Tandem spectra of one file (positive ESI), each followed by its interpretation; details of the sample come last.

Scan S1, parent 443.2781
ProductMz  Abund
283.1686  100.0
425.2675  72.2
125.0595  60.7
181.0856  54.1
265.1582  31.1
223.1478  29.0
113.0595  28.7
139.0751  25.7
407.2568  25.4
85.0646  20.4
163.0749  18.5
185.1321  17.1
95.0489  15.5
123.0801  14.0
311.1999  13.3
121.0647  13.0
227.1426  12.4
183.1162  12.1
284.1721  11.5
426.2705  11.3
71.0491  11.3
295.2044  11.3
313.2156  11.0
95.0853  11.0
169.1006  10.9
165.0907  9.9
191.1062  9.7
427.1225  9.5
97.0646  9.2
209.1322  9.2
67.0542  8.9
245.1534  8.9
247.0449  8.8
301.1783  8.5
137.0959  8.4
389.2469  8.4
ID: The ion is C27H39O5+. Confidence 1.00. Eluted at 4.2 min.
Peaks:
67.0542 C5H7+
71.0491 C4H7O+
85.0646 C5H9O+
95.0489 C6H7O+
95.0853 C7H11+
97.0646 C6H9O+
113.0595 C6H9O2+
121.0647 C8H9O+
123.0801 C8H11O+
125.0595 C7H9O2+
137.0959 C9H13O+
139.0751 C8H11O2+
163.0749 C10H11O2+
165.0907 C10H13O2+
169.1006 C13H13+
181.0856 C10H13O3+
183.1162 C14H15+
185.1321 C14H17+
191.1062 C12H15O2+
209.1322 C16H17+
223.1478 C17H19+
227.1426 C16H19O+
245.1534 C16H21O2+ loss of C11H18O3
265.1582 C19H21O+ loss of C8H18O4
283.1686 C19H23O2+ loss of C8H16O3
295.2044 C21H27O+ loss of C6H12O4
301.1783 C19H25O3+ loss of C8H14O2
311.1999 C21H27O2+ loss of C6H12O3
313.2156 C21H29O2+ loss of C6H10O3
389.2469 C27H33O2+ loss of 3 H2O
407.2568 C27H35O3+ loss of 2 H2O
425.2675 C27H37O4+ loss of H2O

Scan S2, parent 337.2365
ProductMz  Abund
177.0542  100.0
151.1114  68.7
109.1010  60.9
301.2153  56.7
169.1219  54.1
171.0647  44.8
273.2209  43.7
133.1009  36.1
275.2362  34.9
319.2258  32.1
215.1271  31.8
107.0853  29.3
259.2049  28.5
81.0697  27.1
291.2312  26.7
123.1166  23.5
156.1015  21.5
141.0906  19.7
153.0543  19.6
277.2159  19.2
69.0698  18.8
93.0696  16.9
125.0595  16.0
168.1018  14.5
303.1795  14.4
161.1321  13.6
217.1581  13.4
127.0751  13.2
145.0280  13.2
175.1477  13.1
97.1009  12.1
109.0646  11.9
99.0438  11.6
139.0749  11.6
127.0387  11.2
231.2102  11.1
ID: The ion is C20H33O4+. Confidence 1.00. Eluted at 3.9 min.
Peaks:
69.0698 C5H9+
81.0697 C6H9+
93.0696 C7H9+
97.1009 C7H13+
99.0438 C5H7O2+
107.0853 C8H11+
109.0646 C7H9O+
109.1010 C8H13+
123.1166 C9H15+
125.0595 C7H9O2+
127.0387 C6H7O3+
127.0751 C7H11O2+
133.1009 C10H13+
139.0749 C8H11O2+ loss of C12H22O2
141.0906 C8H13O2+ loss of C12H20O2
145.0280 C9H5O2+ loss of C11H28O2
151.1114 C10H15O+ loss of C10H18O3
153.0543 C8H9O3+ loss of C12H24O
161.1321 C12H17+ loss of C8H16O4
169.1219 C10H17O2+ loss of C10H16O2
171.0647 C8H11O4+ loss of C12H22
175.1477 C13H19+ loss of C7H14O4
177.0542 C10H9O3+ loss of C10H24O
215.1271 C11H19O4+ loss of C9H14
217.1581 C15H21O+ loss of C5H12O3
231.2102 C17H27+ loss of C3H6O4
259.2049 C18H27O+ loss of C2H6O3
273.2209 C19H29O+ loss of CH2O2 + H2O
275.2362 C19H31O+ loss of CH2O3
277.2159 C18H29O2+ loss of C2H4O2
291.2312 C19H31O2+ loss of CH2O2
301.2153 C20H29O2+ loss of 2 H2O
319.2258 C20H31O3+ loss of H2O

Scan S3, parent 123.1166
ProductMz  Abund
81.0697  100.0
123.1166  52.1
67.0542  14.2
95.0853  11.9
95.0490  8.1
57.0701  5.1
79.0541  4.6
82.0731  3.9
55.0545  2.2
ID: The ion is C9H15+. Confidence 1.00. Eluted at 3.9 min.
Peaks:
57.0701 C4H9+ loss of C5H6
67.0542 C5H7+ loss of C4H8
79.0541 C6H7+ loss of C3H8
81.0697 C6H9+ loss of C3H6
95.0853 C7H11+ loss of C2H4
123.1166 C9H15+ precursor

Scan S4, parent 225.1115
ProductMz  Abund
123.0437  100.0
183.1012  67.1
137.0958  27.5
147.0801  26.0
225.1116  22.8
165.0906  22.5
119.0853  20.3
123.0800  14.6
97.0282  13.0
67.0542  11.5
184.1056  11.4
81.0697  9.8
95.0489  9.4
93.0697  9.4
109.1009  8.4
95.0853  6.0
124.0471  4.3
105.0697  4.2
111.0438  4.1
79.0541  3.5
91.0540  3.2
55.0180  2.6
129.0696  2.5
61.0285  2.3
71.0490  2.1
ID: C12H17O4+; most likely C12H16O4 as [M+H]+. No structure assigned. Confidence 0.98. Eluted at 4.0 min.
Peaks:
67.0542 C5H7+ loss of C7H10O4
81.0697 C6H9+ loss of C6H8O4
93.0697 C7H9+ loss of C5H8O4
95.0489 C6H7O+ loss of C6H10O3
95.0853 C7H11+ loss of C5H6O4
97.0282 C5H5O2+ loss of C7H12O2
105.0697 C8H9+ loss of C4H8O4
109.1009 C8H13+ loss of C4H4O4
111.0438 C6H7O2+ loss of C6H10O2
119.0853 C9H11+ loss of C3H6O4
123.0437 C7H7O2+ loss of C5H10O2
123.0800 C8H11O+ loss of C4H6O3
137.0958 C9H13O+ loss of C3H4O3
147.0801 C10H11O+ loss of C2H6O3
165.0906 C10H13O2+ loss of C2H4O2
183.1012 C10H15O3+ loss of C2H2O
225.1116 C12H17O4+ precursor

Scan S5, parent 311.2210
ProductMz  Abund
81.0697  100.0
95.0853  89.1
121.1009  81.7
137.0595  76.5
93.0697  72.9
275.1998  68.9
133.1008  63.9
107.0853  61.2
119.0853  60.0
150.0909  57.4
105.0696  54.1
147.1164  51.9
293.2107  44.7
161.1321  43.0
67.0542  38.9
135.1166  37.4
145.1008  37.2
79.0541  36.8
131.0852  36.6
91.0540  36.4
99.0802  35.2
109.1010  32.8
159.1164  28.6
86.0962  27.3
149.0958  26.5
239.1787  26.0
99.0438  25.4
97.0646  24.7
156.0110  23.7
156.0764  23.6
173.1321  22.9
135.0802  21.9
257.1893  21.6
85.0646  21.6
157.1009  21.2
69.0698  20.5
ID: Formula only (level 4): ion C18H31O4+; adduct uncertain. Eluted at 4.0 min.
Peaks:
67.0542 C5H7+
69.0698 C5H9+
79.0541 C6H7+
81.0697 C6H9+
85.0646 C5H9O+
91.0540 C7H7+
93.0697 C7H9+
95.0853 C7H11+
97.0646 C6H9O+
99.0438 C5H7O2+
99.0802 C6H11O+
105.0696 C8H9+
107.0853 C8H11+
109.1010 C8H13+
119.0853 C9H11+ loss of C9H20O4
121.1009 C9H13+ loss of C9H18O4
131.0852 C10H11+ loss of C8H20O4
133.1008 C10H13+ loss of C8H18O4
135.0802 C9H11O+ loss of C9H20O3
135.1166 C10H15+ loss of C8H16O4
137.0595 C8H9O2+ loss of C10H22O2
145.1008 C11H13+ loss of C7H18O4
147.1164 C11H15+ loss of C7H16O4
149.0958 C10H13O+ loss of C8H18O3
157.1009 C12H13+ loss of C6H18O4
159.1164 C12H15+ loss of C6H16O4
161.1321 C12H17+ loss of C6H14O4
239.1787 C18H23+ loss of H8O4
257.1893 C18H25O+ loss of 3 H2O
275.1998 C18H27O2+ loss of 2 H2O
293.2107 C18H29O3+ loss of H2O

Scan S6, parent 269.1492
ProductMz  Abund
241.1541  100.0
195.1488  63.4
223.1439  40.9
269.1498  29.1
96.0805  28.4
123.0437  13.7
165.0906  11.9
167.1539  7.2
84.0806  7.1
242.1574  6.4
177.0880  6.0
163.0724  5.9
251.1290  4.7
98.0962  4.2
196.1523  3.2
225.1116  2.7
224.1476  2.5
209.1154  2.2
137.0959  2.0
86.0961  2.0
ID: C13H21N2O4+; most likely C13H20N2O4 as [M+H]+. No structure assigned. Confidence 0.94. Eluted at 4.0 min.
Peaks:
84.0806 C5H10N+ loss of C8H11NO4
96.0805 C6H10N+ loss of C7H11NO4
98.0962 C6H12N+ loss of C7H9NO4
123.0437 C7H7O2+ loss of C6H14N2O2
165.0906 C10H13O2+ loss of C3H8N2O2
167.1539 C10H19N2+ loss of C3H2O4
195.1488 C11H19N2O+ loss of C2H2O3
223.1439 C12H19N2O2+ loss of CH2O2
241.1541 C12H21N2O3+ loss of CO
269.1498 C13H21N2O4+ precursor
Structure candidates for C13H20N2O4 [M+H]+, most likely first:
Gramipiperazine B, CCC(C)C1NC(=O)C2CCCC(C(=O)O)N2C1=O, p=0.25
CC(C)CC1NC(=O)C2CCCC(C(=O)O)N2C1=O (in silico), p=0.03
none of these, p=0.72

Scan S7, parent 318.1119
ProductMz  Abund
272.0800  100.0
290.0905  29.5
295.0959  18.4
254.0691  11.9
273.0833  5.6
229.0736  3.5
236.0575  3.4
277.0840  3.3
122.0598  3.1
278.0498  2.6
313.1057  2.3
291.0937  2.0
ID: Not annotated. Eluted at 4.1 min.

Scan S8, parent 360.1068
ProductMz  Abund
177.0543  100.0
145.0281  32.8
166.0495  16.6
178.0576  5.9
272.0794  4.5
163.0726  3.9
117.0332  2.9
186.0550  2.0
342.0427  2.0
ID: C18H18NO7+; most likely C18H17NO7 as [M+H]+. No structure assigned. Class: Cinnamic acids and derivatives. Confidence 0.97. Eluted at 4.2 min.
Peaks:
145.0281 C9H5O2+
166.0495 C8H8NO3+ loss of C10H10O4
177.0543 C10H9O3+ loss of C8H9NO4

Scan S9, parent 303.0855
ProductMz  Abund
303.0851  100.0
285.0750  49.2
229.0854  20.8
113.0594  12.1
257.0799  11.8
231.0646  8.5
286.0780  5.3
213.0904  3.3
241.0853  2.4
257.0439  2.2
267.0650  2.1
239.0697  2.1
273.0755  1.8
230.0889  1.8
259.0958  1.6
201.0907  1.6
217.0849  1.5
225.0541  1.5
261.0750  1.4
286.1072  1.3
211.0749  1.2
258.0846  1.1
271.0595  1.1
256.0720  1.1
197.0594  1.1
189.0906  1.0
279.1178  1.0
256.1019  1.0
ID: C16H15O6+; most likely C16H14O6 as [M+H]+. No structure assigned. Confidence 0.93. Eluted at 4.1 min.
Peaks:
113.0594 C6H9O2+ loss of C10H6O4
213.0904 C14H13O2+ loss of C2H2O4
229.0854 C14H13O3+ loss of C2H2O3
231.0646 C13H11O4+ loss of C3H4O2
239.0697 C15H11O3+ loss of CH2O2 + H2O
241.0853 C15H13O3+ loss of CH2O3
257.0439 C14H9O5+ loss of C2H6O
257.0799 C15H13O4+ loss of CH2O2
267.0650 C16H11O4+ loss of 2 H2O
285.0750 C16H13O5+ loss of H2O
303.0851 C16H15O6+ precursor

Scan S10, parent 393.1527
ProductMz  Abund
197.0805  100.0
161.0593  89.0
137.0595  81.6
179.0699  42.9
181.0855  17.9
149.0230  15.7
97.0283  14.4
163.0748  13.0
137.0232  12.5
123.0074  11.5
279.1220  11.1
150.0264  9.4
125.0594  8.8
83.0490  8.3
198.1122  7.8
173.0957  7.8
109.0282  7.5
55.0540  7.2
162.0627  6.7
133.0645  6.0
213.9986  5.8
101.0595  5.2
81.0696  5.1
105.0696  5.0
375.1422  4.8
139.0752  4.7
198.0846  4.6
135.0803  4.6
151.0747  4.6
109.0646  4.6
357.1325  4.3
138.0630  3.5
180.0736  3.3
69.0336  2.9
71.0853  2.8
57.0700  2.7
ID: The ion is C20H25O8+. Confidence 0.99. Eluted at 4.1 min.
Peaks:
55.0540 C4H7+
81.0696 C6H9+
83.0490 C5H7O+
97.0283 C5H5O2+
101.0595 C5H9O2+
105.0696 C8H9+
109.0282 C6H5O2+
109.0646 C7H9O+
125.0594 C7H9O2+
133.0645 C9H9O+
135.0803 C9H11O+
137.0232 C7H5O3+
137.0595 C8H9O2+
139.0752 C8H11O2+
149.0230 C8H5O3+
151.0747 C9H11O2+
161.0593 C10H9O2+
163.0748 C10H11O2+
173.0957 C12H13O+
179.0699 C10H11O3+
181.0855 C10H13O3+
197.0805 C10H13O4+ loss of C10H12O4
279.1220 C15H19O5+ loss of C5H6O3
357.1325 C20H21O6+ loss of 2 H2O
375.1422 C20H23O7+ loss of H2O

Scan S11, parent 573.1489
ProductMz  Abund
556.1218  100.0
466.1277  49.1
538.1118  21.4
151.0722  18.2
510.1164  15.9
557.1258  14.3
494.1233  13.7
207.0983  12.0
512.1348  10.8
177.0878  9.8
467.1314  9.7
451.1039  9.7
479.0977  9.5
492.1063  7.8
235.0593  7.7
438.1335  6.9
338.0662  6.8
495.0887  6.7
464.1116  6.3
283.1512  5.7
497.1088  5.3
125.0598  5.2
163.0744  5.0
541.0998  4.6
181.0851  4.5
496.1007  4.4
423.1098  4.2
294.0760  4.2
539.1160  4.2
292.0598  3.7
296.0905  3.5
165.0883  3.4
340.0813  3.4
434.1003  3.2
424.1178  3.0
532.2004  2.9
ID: C30H25N2O10+; most likely C30H21NO10 as [M+NH4]+. No structure assigned. Confidence 0.95. Eluted at 4.1 min.
Peaks:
125.0598 C7H9O2+
163.0744 C10H11O2+
181.0851 C10H13O3+
235.0593 C12H11O5+
294.0760 C17H12NO4+
338.0662 C18H12NO6+
438.1335 C27H20NO5+ loss of C3H5NO5
464.1116 C28H18NO6+ loss of C2H7NO4
466.1277 C28H20NO6+ loss of C2H5NO4
479.0977 C25H19O10+ loss of C5H6N2
492.1063 C29H18NO7+ loss of CH7NO3
494.1233 C29H20NO7+ loss of CH5NO3
496.1007 C28H18NO8+ loss of C2H7NO2
510.1164 C29H20NO8+ loss of CH5NO2
512.1348 C29H22NO8+ loss of CH3NO2
538.1118 C30H20NO9+ loss of H2O + NH3
556.1218 C30H22NO10+ loss of NH3

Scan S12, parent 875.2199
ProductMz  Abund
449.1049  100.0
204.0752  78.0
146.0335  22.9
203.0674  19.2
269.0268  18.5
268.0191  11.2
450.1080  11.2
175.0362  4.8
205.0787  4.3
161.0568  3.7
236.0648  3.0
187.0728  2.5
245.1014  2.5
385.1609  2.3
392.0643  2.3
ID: No confident match or formula. Eluted at 4.1 min.

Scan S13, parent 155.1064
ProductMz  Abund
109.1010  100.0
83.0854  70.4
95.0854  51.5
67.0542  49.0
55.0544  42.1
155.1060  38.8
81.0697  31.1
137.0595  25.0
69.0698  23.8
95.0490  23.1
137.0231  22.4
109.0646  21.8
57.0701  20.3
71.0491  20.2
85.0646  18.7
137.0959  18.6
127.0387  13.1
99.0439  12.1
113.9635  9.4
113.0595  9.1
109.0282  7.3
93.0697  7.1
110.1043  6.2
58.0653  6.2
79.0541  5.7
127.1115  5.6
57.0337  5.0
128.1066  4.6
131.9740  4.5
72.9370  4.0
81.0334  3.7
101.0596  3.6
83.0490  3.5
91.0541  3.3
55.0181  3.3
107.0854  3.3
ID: C9H15O2+; most likely C9H14O2 as [M+H]+. No structure assigned. Confidence 0.79. Eluted at 4.0 min.
Peaks:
55.0544 C4H7+ loss of C5H8O2
57.0337 C3H5O+ loss of C6H10O
57.0701 C4H9+ loss of C5H6O2
67.0542 C5H7+ loss of C4H8O2
69.0698 C5H9+ loss of C4H6O2
71.0491 C4H7O+ loss of C5H8O
79.0541 C6H7+ loss of C3H8O2
81.0697 C6H9+ loss of C3H6O2
83.0854 C6H11+ loss of C3H4O2
85.0646 C5H9O+ loss of C4H6O
93.0697 C7H9+ loss of C2H6O2
95.0490 C6H7O+ loss of C3H8O
95.0854 C7H11+ loss of C2H4O2
99.0439 C5H7O2+ loss of C4H8
109.0646 C7H9O+ loss of C2H6O
109.1010 C8H13+ loss of CH2O2
113.0595 C6H9O2+ loss of C3H6
127.1115 C8H15O+ loss of CO
137.0959 C9H13O+ loss of H2O
155.1060 C9H15O2+ precursor
Structure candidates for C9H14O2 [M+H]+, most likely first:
5-pent-1-enyloxolan-2-one, CCCC=CC1CCC(=O)O1, p=0.15
none of these, p=0.85

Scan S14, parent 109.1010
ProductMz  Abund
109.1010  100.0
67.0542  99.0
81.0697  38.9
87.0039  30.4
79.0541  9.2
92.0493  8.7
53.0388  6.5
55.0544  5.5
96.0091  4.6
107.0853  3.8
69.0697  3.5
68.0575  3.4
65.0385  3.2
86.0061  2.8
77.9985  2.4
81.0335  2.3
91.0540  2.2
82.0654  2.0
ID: The ion is C8H13+. Confidence 1.00. Eluted at 4.1 min.
Peaks:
53.0388 C4H5+ loss of C4H8
55.0544 C4H7+ loss of C4H6
67.0542 C5H7+ loss of C3H6
79.0541 C6H7+ loss of C2H6
81.0697 C6H9+ loss of C2H4
109.1010 C8H13+ precursor

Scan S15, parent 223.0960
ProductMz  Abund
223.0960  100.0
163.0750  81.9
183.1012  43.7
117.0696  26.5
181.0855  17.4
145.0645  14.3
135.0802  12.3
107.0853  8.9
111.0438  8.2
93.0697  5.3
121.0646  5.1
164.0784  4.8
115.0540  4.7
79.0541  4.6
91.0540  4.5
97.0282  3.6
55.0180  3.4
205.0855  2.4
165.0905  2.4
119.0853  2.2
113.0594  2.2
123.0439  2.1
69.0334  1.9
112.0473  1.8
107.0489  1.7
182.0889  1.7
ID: The ion is C12H15O4+. Confidence 1.00. Eluted at 4.1 min.
Peaks:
55.0180 C3H3O+ loss of C9H12O3
79.0541 C6H7+ loss of C6H8O4
91.0540 C7H7+ loss of C5H8O4
93.0697 C7H9+ loss of C5H6O4
97.0282 C5H5O2+ loss of C7H10O2
107.0853 C8H11+ loss of C4H4O4
111.0438 C6H7O2+ loss of C6H8O2
115.0540 C9H7+ loss of C3H8O4
117.0696 C9H9+ loss of C3H6O4
121.0646 C8H9O+ loss of C4H6O3
135.0802 C9H11O+ loss of C3H4O3
145.0645 C10H9O+ loss of C2H6O3
163.0750 C10H11O2+ loss of C2H4O2
181.0855 C10H13O3+ loss of C2H2O
223.0960 C12H15O4+ precursor

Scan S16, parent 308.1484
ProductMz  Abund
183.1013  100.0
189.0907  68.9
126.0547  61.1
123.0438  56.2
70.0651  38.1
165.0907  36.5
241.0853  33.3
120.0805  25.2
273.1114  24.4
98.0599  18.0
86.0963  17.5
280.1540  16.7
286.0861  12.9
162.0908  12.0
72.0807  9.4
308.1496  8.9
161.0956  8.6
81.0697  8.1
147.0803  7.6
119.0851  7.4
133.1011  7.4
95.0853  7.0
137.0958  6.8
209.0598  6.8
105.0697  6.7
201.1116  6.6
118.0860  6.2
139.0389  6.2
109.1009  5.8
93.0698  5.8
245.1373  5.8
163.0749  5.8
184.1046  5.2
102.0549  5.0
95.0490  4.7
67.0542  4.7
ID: The ion is C16H22NO5+. Confidence 0.99. Eluted at 3.9 min.
Peaks:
67.0542 C5H7+
70.0651 C4H8N+
72.0807 C4H10N+
81.0697 C6H9+
86.0963 C5H12N+
93.0698 C7H9+
95.0490 C6H7O+
95.0853 C7H11+
98.0599 C5H8NO+
102.0549 C4H8NO2+
105.0697 C8H9+
109.1009 C8H13+ loss of C8H9NO5
118.0860 C5H12NO2+ loss of C11H10O3
119.0851 C9H11+ loss of C7H11NO5
120.0805 C8H10N+ loss of C8H12O5
123.0438 C7H7O2+ loss of C9H15NO3
126.0547 C6H8NO2+ loss of C10H14O3
133.1011 C10H13+ loss of C6H9NO5
137.0958 C9H13O+ loss of C7H9NO4
139.0389 C7H7O3+ loss of C9H15NO2
147.0803 C10H11O+ loss of C6H11NO4
161.0956 C11H13O+ loss of C5H9NO4
162.0908 C10H12NO+ loss of C6H10O4
163.0749 C10H11O2+ loss of C6H11NO3
165.0907 C10H13O2+ loss of C6H9NO3
183.1013 C10H15O3+ loss of C6H7NO2
189.0907 C12H13O2+ loss of C4H9NO3
201.1116 C10H17O4+ loss of C6H5NO
209.0598 C14H9O2+ loss of C2H13NO3
241.0853 C15H13O3+ loss of CH9NO2
273.1114 C16H17O4+ loss of H2O + NH3
280.1540 C15H22NO4+ loss of CO
308.1496 C16H22NO5+ precursor

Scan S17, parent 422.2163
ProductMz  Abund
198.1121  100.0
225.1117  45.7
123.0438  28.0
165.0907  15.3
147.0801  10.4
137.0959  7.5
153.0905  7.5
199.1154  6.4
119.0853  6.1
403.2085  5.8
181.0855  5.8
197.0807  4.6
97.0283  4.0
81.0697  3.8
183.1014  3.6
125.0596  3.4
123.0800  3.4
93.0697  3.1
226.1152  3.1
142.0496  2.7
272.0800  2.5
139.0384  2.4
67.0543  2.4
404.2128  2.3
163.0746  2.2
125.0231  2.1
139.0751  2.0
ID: The ion is C22H32NO7+. Confidence 0.92. Eluted at 4.0 min.
Peaks:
97.0283 C5H5O2+
119.0853 C9H11+
123.0438 C7H7O2+
137.0959 C9H13O+
147.0801 C10H11O+
153.0905 C9H13O2+
165.0907 C10H13O2+
181.0855 C10H13O3+
197.0807 C10H13O4+
198.1121 C10H16NO3+
225.1117 C12H17O4+ loss of C10H15NO3

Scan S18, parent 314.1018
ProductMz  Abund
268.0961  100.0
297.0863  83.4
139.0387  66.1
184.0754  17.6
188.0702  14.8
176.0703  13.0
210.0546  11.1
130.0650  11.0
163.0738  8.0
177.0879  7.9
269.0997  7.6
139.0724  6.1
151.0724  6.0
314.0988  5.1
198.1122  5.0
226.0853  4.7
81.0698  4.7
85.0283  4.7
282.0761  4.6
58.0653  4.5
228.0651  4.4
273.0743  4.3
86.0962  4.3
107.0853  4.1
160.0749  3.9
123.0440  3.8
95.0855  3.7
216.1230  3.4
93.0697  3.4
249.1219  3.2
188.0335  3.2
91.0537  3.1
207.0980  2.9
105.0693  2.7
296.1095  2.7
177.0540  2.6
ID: C17H16NO5+; most likely C17H15NO5 as [M+H]+. No structure assigned. Confidence 0.94. Eluted at 4.0 min.
Peaks:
58.0653 C3H8N+
81.0698 C6H9+
85.0283 C4H5O2+
107.0853 C8H11+
130.0650 C9H8N+ loss of C8H8O5
139.0387 C7H7O3+ loss of C10H9NO2
176.0703 C10H10NO2+ loss of C7H6O3
184.0754 C12H10NO+ loss of C5H6O4
188.0702 C11H10NO2+ loss of C6H6O3
210.0546 C13H8NO2+ loss of C4H8O3
226.0853 C14H12NO2+ loss of C3H4O3
228.0651 C13H10NO3+ loss of C4H6O2
268.0961 C16H14NO3+ loss of CH2O2
273.0743 C15H13O5+ loss of C2H3N
282.0761 C16H12NO4+ loss of CH4O
314.0988 C17H16NO5+ precursor

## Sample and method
Sample origin: Alternaria
Mass spectrometer: Q Exactive
Method: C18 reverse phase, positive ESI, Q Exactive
Material: fungal culture extract
Extract: ethyl acetate
Time: 3 weeks
Dataset: Chemical and Genetic Fungal Diversity
Repository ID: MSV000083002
